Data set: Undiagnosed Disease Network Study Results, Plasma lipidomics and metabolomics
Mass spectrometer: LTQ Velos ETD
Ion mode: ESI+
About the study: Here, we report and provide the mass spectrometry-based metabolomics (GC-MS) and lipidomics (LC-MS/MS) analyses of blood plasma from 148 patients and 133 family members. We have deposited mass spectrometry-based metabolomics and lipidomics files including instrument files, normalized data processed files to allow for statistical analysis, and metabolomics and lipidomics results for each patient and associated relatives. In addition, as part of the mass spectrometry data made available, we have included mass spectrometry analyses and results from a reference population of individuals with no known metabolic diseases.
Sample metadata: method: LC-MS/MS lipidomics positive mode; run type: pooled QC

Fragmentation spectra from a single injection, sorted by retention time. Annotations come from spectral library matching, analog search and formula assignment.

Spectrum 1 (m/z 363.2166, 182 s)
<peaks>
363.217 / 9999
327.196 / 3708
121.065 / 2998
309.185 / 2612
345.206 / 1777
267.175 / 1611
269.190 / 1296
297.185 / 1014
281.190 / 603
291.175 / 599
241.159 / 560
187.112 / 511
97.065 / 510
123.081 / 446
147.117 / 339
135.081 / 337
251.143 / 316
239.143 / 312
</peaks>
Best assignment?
[M+H]+, C21H30O5, CC12CCC(=O)C=C1CCC1C2C(O)CC2(C)C1CCC2(O)C(=O)CO, Hydrocortisone [level 2]. Belongs to Lipids and lipid-like molecules / Steroids and steroid derivatives.

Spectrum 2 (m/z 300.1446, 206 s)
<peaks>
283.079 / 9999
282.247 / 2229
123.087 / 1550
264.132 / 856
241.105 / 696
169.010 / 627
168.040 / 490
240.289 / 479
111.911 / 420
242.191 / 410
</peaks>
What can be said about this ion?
Unknown.

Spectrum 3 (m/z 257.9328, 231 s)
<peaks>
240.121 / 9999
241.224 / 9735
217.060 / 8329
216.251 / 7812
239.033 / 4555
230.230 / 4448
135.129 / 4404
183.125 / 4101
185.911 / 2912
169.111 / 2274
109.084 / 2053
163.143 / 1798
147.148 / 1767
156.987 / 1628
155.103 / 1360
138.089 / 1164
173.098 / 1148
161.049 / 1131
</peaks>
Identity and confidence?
Not annotated.

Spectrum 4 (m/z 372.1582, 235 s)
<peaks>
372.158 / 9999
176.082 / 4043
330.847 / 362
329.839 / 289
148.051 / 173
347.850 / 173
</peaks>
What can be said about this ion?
Best structure, with high confidence: Trazodone, O=c1n(CCCN2CCN(c3cccc(Cl)c3)CC2)nc2ccccn12 (C19H22ClN5O, [M+H]+). Class: Diazinanes. (p = 0.92).
Candidates for C19H22ClN5O [M+H]+, with the chance of each: Trazodone, O=c1n(CCCN2CCN(c3cccc(Cl)c3)CC2)nc2ccccn12: 92% | other: 8%

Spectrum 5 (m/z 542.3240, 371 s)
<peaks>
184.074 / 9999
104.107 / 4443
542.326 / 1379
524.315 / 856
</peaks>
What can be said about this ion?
Fragments are those of a lysophosphatidylcholine. Mass fits LPC 20:5, C28H48NO7P, as [M+H]+.

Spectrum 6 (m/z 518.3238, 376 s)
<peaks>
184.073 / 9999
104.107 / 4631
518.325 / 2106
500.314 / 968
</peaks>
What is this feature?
Level 3: LPC 18:3 | C26H48NO7P | [M+H]+.

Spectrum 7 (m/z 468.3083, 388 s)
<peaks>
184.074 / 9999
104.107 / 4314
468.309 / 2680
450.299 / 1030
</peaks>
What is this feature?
Level 3: LPC 14:0 | C22H46NO7P | [M+H]+.

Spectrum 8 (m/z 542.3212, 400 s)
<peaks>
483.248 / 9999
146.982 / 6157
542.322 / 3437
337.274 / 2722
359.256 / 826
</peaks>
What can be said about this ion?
Likely formula C26H50NO7P ([M+Na]+, ion C26H50NNaO7P+). Class: Glycerophospholipids. (p = 0.96)
